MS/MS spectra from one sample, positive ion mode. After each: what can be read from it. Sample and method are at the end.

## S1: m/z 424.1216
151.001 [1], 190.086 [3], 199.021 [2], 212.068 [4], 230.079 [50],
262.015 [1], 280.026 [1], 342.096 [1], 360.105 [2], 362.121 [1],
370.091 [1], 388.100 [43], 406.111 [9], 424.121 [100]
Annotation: Ion C17H23NNaO10+, likely [M+Na]+ of C17H23NO10; structure open. Eluted at 190 s.
Peak formulas, by exact mass: 424.121 = C17H23NNaO10+ precursor; 406.111 = C17H21NNaO9+ (H2O lost); 360.105 = C16H19NNaO7+ (CH2O2 + H2O lost); 230.079 = C11H13NNaO3+ (C6H10O7 lost); 212.068 = C11H11NNaO2+; 190.086 = C11H12NO2+

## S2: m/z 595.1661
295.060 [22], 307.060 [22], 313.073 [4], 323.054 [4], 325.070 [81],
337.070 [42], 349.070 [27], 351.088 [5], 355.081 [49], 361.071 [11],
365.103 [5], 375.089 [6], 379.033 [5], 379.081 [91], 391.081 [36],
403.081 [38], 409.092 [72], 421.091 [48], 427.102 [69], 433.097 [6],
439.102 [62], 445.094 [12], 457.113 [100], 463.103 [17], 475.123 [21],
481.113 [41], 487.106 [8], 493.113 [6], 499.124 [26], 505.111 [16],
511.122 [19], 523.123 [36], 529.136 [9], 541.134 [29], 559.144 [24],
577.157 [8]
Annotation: Vicenin 2, C27H30O15, [M+H]+, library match (level 2). SMILES O=c1cc(-c2ccc(O)cc2)oc2c(C3OC(CO)C(O)C(O)C3O)c(O)c(C3OC(CO)C(O)C(O)C3O)c(O)c12 Isomers are not excluded. Compound class: Flavonoids. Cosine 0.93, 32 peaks. Eluted at 191 s.
Peak formulas, by exact mass: 559.144 = C27H27O13+ (2 H2O lost); 541.134 = C27H25O12+ (3 H2O lost); 523.123 = C27H23O11+ (H8O4 lost); 499.124 = C25H23O11+ (C2H8O4 lost); 493.113 = C26H21O10+ (CH10O5 lost); 481.113 = C25H21O10+ (C2H10O5 lost); 463.103 = C25H19O9+ (C2H12O6 lost); 457.113 = C23H21O10+ (C4H10O5 lost); 445.094 = C25H17O8+ (C2H14O7 lost); 433.097 = C17H21O13+ (C10H10O2 lost); 427.102 = C22H19O9+ (C5H12O6 lost); 365.103 = C21H17O6+; 355.081 = C19H15O7+; 337.070 = C19H13O6+; 325.070 = C18H13O6+; 307.060 = C18H11O5+; 295.060 = C17H11O5+

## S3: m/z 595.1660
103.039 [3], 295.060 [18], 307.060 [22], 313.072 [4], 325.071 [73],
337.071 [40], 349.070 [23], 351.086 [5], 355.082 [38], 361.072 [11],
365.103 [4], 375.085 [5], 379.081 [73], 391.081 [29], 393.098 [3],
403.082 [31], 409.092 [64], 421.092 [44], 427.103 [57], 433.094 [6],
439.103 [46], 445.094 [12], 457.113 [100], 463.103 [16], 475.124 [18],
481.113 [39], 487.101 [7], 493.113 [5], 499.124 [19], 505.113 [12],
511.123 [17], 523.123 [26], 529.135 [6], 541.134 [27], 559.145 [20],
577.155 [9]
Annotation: [M+H]+, C27H30O15, O=c1cc(-c2ccc(O)cc2)oc2c(C3OC(CO)C(O)C(O)C3O)c(O)c(C3OC(CO)C(O)C(O)C3O)c(O)c12, Vicenin 2 [level 2]. Compound class: Phenylpropanoids and polyketides > Flavonoids. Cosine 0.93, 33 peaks. Eluted at 192 s.
Peak formulas, by exact mass: 559.145 = C27H27O13+ (2 H2O lost); 541.134 = C27H25O12+ (3 H2O lost); 523.123 = C27H23O11+ (H8O4 lost); 511.123 = C26H23O11+ (CH8O4 lost); 505.113 = C27H21O10+ (H10O5 lost); 499.124 = C25H23O11+ (C2H8O4 lost); 493.113 = C26H21O10+ (CH10O5 lost); 481.113 = C25H21O10+ (C2H10O5 lost); 463.103 = C25H19O9+ (C2H12O6 lost); 457.113 = C23H21O10+ (C4H10O5 lost); 445.094 = C25H17O8+ (C2H14O7 lost); 427.103 = C22H19O9+ (C5H12O6 lost); 365.103 = C21H17O6+; 355.082 = C19H15O7+; 337.071 = C19H13O6+; 325.071 = C18H13O6+; 313.072 = C17H13O6+; 307.060 = C18H11O5+; 295.060 = C17H11O5+

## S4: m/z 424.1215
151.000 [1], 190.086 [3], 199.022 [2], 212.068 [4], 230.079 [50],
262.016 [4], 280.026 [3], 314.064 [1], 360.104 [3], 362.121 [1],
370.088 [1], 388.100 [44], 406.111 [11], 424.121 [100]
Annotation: Ion C17H23NNaO10+, likely [M+Na]+ of C17H23NO10; structure open. Eluted at 193 s.
Peak formulas, by exact mass: 424.121 = C17H23NNaO10+ precursor; 406.111 = C17H21NNaO9+ (H2O lost); 360.104 = C16H19NNaO7+ (CH2O2 + H2O lost); 262.016 = C6H9NNaO9+ (C11H14O lost); 230.079 = C11H13NNaO3+ (C6H10O7 lost); 212.068 = C11H11NNaO2+; 190.086 = C11H12NO2+

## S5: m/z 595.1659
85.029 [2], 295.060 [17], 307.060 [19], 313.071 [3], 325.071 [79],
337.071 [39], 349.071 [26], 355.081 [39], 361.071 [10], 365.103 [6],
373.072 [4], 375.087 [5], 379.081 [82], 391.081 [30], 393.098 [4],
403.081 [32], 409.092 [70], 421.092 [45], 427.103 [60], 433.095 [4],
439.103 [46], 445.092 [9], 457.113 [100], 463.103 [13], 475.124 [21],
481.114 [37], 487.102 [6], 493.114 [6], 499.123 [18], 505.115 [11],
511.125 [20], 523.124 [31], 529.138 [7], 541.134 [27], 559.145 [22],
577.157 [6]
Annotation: Neutral formula C27H30O15 ([M+H]+); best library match Vicenin 2, SMILES O=c1cc(-c2ccc(O)cc2)oc2c(C3OC(CO)C(O)C(O)C3O)c(O)c(C3OC(CO)C(O)C(O)C3O)c(O)c12. Class: Phenylpropanoids and polyketides / Flavonoids. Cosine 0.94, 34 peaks. Eluted at 193 s.
Peak formulas, by exact mass: 559.145 = C27H27O13+ (2 H2O lost); 541.134 = C27H25O12+ (3 H2O lost); 523.124 = C27H23O11+ (H8O4 lost); 511.125 = C26H23O11+ (CH8O4 lost); 505.115 = C27H21O10+ (H10O5 lost); 499.123 = C25H23O11+ (C2H8O4 lost); 493.114 = C26H21O10+ (CH10O5 lost); 481.114 = C25H21O10+ (C2H10O5 lost); 463.103 = C25H19O9+ (C2H12O6 lost); 457.113 = C23H21O10+ (C4H10O5 lost); 445.092 = C25H17O8+ (C2H14O7 lost); 427.103 = C22H19O9+ (C5H12O6 lost); 365.103 = C21H17O6+; 355.081 = C19H15O7+; 337.071 = C19H13O6+; 325.071 = C18H13O6+; 313.071 = C17H13O6+; 307.060 = C18H11O5+; 295.060 = C17H11O5+; 85.029 = C4H5O2+

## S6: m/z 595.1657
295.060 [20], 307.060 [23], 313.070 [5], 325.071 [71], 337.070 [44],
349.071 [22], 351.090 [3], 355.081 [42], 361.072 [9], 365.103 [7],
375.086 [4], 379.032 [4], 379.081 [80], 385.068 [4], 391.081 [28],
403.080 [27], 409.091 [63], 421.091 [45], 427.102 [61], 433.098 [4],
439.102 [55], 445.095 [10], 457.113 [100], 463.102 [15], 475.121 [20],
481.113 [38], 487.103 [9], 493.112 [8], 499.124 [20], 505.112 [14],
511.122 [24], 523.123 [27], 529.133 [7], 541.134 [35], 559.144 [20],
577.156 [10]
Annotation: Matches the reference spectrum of Vicenin 2. Formula C27H30O15, ion [M+H]+, structure OC1C(CO)OC(c2c(O)c(C3OC(CO)C(O)C(O)C3O)c(O)c3c(=O)cc(-c4ccc(O)cc4)oc23)C(O)C1O. Isomers are not excluded. (Flavonoids). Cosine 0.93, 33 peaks. Eluted at 194 s.
Peak formulas, by exact mass: 559.144 = C27H27O13+ (2 H2O lost); 541.134 = C27H25O12+ (3 H2O lost); 523.123 = C27H23O11+ (H8O4 lost); 511.122 = C26H23O11+ (CH8O4 lost); 505.112 = C27H21O10+ (H10O5 lost); 499.124 = C25H23O11+ (C2H8O4 lost); 493.112 = C26H21O10+ (CH10O5 lost); 481.113 = C25H21O10+ (C2H10O5 lost); 463.102 = C25H19O9+ (C2H12O6 lost); 457.113 = C23H21O10+ (C4H10O5 lost); 427.102 = C22H19O9+ (C5H12O6 lost); 365.103 = C21H17O6+; 355.081 = C19H15O7+; 337.070 = C19H13O6+; 325.071 = C18H13O6+; 313.070 = C17H13O6+; 307.060 = C18H11O5+; 295.060 = C17H11O5+

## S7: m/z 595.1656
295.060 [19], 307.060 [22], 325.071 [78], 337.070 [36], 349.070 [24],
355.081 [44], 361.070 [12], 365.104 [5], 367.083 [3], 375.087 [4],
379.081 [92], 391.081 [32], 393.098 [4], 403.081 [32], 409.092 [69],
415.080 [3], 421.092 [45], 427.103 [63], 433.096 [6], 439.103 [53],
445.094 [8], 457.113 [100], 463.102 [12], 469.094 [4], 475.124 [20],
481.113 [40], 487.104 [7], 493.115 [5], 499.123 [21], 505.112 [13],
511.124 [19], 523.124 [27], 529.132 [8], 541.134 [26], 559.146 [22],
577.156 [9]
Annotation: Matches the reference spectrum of Vicenin 2. Formula C27H30O15, ion [M+H]+, structure O=c1cc(-c2ccc(O)cc2)oc2c(C3OC(CO)C(O)C(O)C3O)c(O)c(C3OC(CO)C(O)C(O)C3O)c(O)c12. Regioisomers cannot be ruled out by MS2. (Flavonoids). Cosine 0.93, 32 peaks. Eluted at 196 s.
Peak formulas, by exact mass: 559.146 = C27H27O13+ (2 H2O lost); 541.134 = C27H25O12+ (3 H2O lost); 523.124 = C27H23O11+ (H8O4 lost); 511.124 = C26H23O11+ (CH8O4 lost); 505.112 = C27H21O10+ (H10O5 lost); 499.123 = C25H23O11+ (C2H8O4 lost); 493.115 = C26H21O10+ (CH10O5 lost); 481.113 = C25H21O10+ (C2H10O5 lost); 463.102 = C25H19O9+ (C2H12O6 lost); 457.113 = C23H21O10+ (C4H10O5 lost); 445.094 = C25H17O8+ (C2H14O7 lost); 427.103 = C22H19O9+ (C5H12O6 lost); 367.083 = C20H15O7+; 365.104 = C21H17O6+; 355.081 = C19H15O7+; 337.070 = C19H13O6+; 325.071 = C18H13O6+; 307.060 = C18H11O5+; 295.060 = C17H11O5+

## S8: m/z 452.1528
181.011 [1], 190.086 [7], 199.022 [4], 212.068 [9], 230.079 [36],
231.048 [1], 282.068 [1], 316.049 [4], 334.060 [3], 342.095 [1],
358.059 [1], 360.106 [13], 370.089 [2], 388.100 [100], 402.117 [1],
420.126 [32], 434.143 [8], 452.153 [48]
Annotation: C19H27NNaO10+ fits the precursor and fragments; [M+Na]+ of C19H27NO10. Structure not assigned. Eluted at 198 s.
Peak formulas, by exact mass: 452.153 = C19H27NNaO10+ precursor; 434.143 = C19H25NNaO9+ (H2O lost); 420.126 = C18H23NNaO9+ (CH4O lost); 360.106 = C16H19NNaO7+ (C3H8O3 lost); 230.079 = C11H13NNaO3+; 212.068 = C11H11NNaO2+; 190.086 = C11H12NO2+

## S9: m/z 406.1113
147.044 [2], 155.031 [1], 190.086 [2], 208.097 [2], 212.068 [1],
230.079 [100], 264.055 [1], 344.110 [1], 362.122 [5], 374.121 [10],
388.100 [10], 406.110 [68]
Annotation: The ion is C17H21NNaO9+. Eluted at 198 s.
Peak formulas, by exact mass: 406.110 = C17H21NNaO9+ precursor; 388.100 = C17H19NNaO8+ (H2O lost); 362.122 = C16H21NNaO7+ (CO2 lost); 230.079 = C11H13NNaO3+ (C6H8O6 lost)

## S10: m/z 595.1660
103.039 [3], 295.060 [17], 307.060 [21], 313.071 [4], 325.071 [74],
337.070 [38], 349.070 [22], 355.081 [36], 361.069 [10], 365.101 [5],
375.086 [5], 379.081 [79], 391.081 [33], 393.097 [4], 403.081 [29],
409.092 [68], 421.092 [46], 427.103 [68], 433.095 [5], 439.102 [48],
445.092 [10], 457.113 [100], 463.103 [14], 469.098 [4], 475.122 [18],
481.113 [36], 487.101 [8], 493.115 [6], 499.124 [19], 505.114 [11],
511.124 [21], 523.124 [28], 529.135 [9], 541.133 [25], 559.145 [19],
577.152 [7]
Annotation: Level 2: Vicenin 2 | C27H30O15 | [M+H]+ | O=c1cc(-c2ccc(O)cc2)oc2c(C3OC(CO)C(O)C(O)C3O)c(O)c(C3OC(CO)C(O)C(O)C3O)c(O)c12. (Flavonoids). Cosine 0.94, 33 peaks. Eluted at 198 s.
Peak formulas, by exact mass: 559.145 = C27H27O13+ (2 H2O lost); 541.133 = C27H25O12+ (3 H2O lost); 523.124 = C27H23O11+ (H8O4 lost); 511.124 = C26H23O11+ (CH8O4 lost); 505.114 = C27H21O10+ (H10O5 lost); 499.124 = C25H23O11+ (C2H8O4 lost); 493.115 = C26H21O10+ (CH10O5 lost); 481.113 = C25H21O10+ (C2H10O5 lost); 463.103 = C25H19O9+ (C2H12O6 lost); 457.113 = C23H21O10+ (C4H10O5 lost); 445.092 = C25H17O8+ (C2H14O7 lost); 427.103 = C22H19O9+ (C5H12O6 lost); 355.081 = C19H15O7+; 337.070 = C19H13O6+; 325.071 = C18H13O6+; 313.071 = C17H13O6+; 307.060 = C18H11O5+; 295.060 = C17H11O5+

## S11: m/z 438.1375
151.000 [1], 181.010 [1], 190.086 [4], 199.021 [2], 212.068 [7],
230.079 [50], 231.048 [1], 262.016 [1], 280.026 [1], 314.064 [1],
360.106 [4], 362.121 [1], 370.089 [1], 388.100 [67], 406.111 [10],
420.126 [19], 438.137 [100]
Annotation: Ion formula probably C18H25NNaO10+. Another ion of the same compound would help confirm this. Eluted at 199 s.
Peak formulas, by exact mass: 438.137 = C18H25NNaO10+ precursor; 420.126 = C18H23NNaO9+ (H2O lost); 406.111 = C17H21NNaO9+ (CH4O lost); 360.106 = C16H19NNaO7+ (C2H6O3 lost); 230.079 = C11H13NNaO3+; 212.068 = C11H11NNaO2+; 190.086 = C11H12NO2+

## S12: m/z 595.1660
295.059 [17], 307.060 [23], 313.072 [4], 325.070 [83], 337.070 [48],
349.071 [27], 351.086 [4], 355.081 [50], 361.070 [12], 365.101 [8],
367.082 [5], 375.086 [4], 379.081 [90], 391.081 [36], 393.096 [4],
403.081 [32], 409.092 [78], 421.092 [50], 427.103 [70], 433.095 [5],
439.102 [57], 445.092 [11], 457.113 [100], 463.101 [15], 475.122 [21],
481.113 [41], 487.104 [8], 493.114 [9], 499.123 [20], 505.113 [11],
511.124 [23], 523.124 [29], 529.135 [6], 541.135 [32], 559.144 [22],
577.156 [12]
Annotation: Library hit: Vicenin 2; C27H30O15; [M+H]+; O=c1cc(-c2ccc(O)cc2)oc2c(C3OC(CO)C(O)C(O)C3O)c(O)c(C3OC(CO)C(O)C(O)C3O)c(O)c12. Stereochemistry is not determined. Class: Phenylpropanoids and polyketides / Flavonoids. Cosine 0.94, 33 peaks. Eluted at 199 s.
Peak formulas, by exact mass: 559.144 = C27H27O13+ (2 H2O lost); 541.135 = C27H25O12+ (3 H2O lost); 523.124 = C27H23O11+ (H8O4 lost); 511.124 = C26H23O11+ (CH8O4 lost); 505.113 = C27H21O10+ (H10O5 lost); 499.123 = C25H23O11+ (C2H8O4 lost); 493.114 = C26H21O10+ (CH10O5 lost); 481.113 = C25H21O10+ (C2H10O5 lost); 463.101 = C25H19O9+ (C2H12O6 lost); 457.113 = C23H21O10+ (C4H10O5 lost); 445.092 = C25H17O8+ (C2H14O7 lost); 427.103 = C22H19O9+ (C5H12O6 lost); 367.082 = C20H15O7+; 365.101 = C21H17O6+; 355.081 = C19H15O7+; 337.070 = C19H13O6+; 325.070 = C18H13O6+; 313.072 = C17H13O6+; 307.060 = C18H11O5+

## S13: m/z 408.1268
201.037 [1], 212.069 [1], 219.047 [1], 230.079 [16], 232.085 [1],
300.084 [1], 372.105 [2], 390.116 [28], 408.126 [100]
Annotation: Ion C17H23NNaO9+, likely [M+Na]+ of C17H23NO9; structure open. Eluted at 199 s.
Peak formulas, by exact mass: 408.126 = C17H23NNaO9+ precursor; 390.116 = C17H21NNaO8+ (H2O lost); 230.079 = C11H13NNaO3+ (C6H10O6 lost); 212.069 = C11H11NNaO2+ (C6H12O7 lost)

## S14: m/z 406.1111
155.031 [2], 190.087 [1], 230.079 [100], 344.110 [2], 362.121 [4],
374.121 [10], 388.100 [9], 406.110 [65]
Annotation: Ion C17H21NNaO9+, likely [M+Na]+ of C17H21NO9; structure open. Eluted at 200 s.
Peak formulas, by exact mass: 406.110 = C17H21NNaO9+ precursor; 388.100 = C17H19NNaO8+ (H2O lost); 230.079 = C11H13NNaO3+ (C6H8O6 lost)
Structure candidates for C17H21NO9 [M+Na]+, most likely first: 16% O=C(C=Cc1ccc(O)cc1)NCCOC1OC(C(=O)O)C(O)C(O)C1O (in silico); 10% CC(C(=O)c1ccc(C(=O)O)cc1)N(C)C1OC(C(=O)O)C(O)C(O)C1O; 74% other

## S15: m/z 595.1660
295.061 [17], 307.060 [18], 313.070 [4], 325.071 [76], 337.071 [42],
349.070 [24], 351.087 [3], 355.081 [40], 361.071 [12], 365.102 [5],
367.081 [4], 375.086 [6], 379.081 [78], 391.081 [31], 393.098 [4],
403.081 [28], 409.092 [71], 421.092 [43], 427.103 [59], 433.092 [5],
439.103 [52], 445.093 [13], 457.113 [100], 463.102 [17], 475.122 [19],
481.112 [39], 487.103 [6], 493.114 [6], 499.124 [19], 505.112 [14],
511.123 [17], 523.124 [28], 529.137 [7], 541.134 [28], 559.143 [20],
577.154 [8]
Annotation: Level 2: Vicenin 2 | C27H30O15 | [M+H]+ | O=c1cc(-c2ccc(O)cc2)oc2c(C3OC(CO)C(O)C(O)C3O)c(O)c(C3OC(CO)C(O)C(O)C3O)c(O)c12. Belongs to Phenylpropanoids and polyketides > Flavonoids. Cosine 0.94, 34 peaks. Eluted at 200 s.
Peak formulas, by exact mass: 559.143 = C27H27O13+ (2 H2O lost); 541.134 = C27H25O12+ (3 H2O lost); 523.124 = C27H23O11+ (H8O4 lost); 511.123 = C26H23O11+ (CH8O4 lost); 505.112 = C27H21O10+ (H10O5 lost); 499.124 = C25H23O11+ (C2H8O4 lost); 493.114 = C26H21O10+ (CH10O5 lost); 481.112 = C25H21O10+ (C2H10O5 lost); 463.102 = C25H19O9+ (C2H12O6 lost); 457.113 = C23H21O10+ (C4H10O5 lost); 445.093 = C25H17O8+ (C2H14O7 lost); 433.092 = C24H17O8+ (C3H14O7 lost); 427.103 = C22H19O9+ (C5H12O6 lost); 367.081 = C20H15O7+; 365.102 = C21H17O6+; 355.081 = C19H15O7+; 337.071 = C19H13O6+; 325.071 = C18H13O6+; 313.070 = C17H13O6+; 307.060 = C18H11O5+; 295.061 = C17H11O5+

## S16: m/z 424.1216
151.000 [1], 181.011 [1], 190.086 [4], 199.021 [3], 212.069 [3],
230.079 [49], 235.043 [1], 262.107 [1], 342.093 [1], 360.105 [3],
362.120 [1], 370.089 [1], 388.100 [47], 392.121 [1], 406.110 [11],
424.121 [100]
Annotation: Ion C17H23NNaO10+, likely [M+Na]+ of C17H23NO10; structure open. Eluted at 201 s.
Peak formulas, by exact mass: 424.121 = C17H23NNaO10+ precursor; 406.110 = C17H21NNaO9+ (H2O lost); 360.105 = C16H19NNaO7+ (CH2O2 + H2O lost); 230.079 = C11H13NNaO3+ (C6H10O7 lost); 212.069 = C11H11NNaO2+; 199.021 = C6H8NaO6+; 190.086 = C11H12NO2+

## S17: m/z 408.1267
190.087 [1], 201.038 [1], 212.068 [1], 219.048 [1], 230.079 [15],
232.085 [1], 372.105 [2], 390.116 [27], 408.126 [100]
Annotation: Ion C17H23NNaO9+, likely [M+Na]+ of C17H23NO9; structure open. Eluted at 201 s.
Peak formulas, by exact mass: 408.126 = C17H23NNaO9+ precursor; 390.116 = C17H21NNaO8+ (H2O lost); 230.079 = C11H13NNaO3+ (C6H10O6 lost); 212.068 = C11H11NNaO2+ (C6H12O7 lost)

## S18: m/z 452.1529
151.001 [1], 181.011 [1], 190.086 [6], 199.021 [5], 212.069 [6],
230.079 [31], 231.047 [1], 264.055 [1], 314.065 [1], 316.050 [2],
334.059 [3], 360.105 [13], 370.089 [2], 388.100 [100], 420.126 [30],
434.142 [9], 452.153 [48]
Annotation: Ion C19H27NNaO10+; neutral C19H27NO10, RDBE 7; structure open. Eluted at 201 s.
Peak formulas, by exact mass: 452.153 = C19H27NNaO10+ precursor; 434.142 = C19H25NNaO9+ (H2O lost); 420.126 = C18H23NNaO9+ (CH4O lost); 360.105 = C16H19NNaO7+ (C3H8O3 lost); 230.079 = C11H13NNaO3+; 212.069 = C11H11NNaO2+; 199.021 = C6H8NaO6+; 190.086 = C11H12NO2+

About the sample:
Organism or sample type: Pachystachys lutea
Instrument: Orbitrap Fusion
Sample: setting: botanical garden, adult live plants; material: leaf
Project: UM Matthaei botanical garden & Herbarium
Keywords: Plant peptides
Accession: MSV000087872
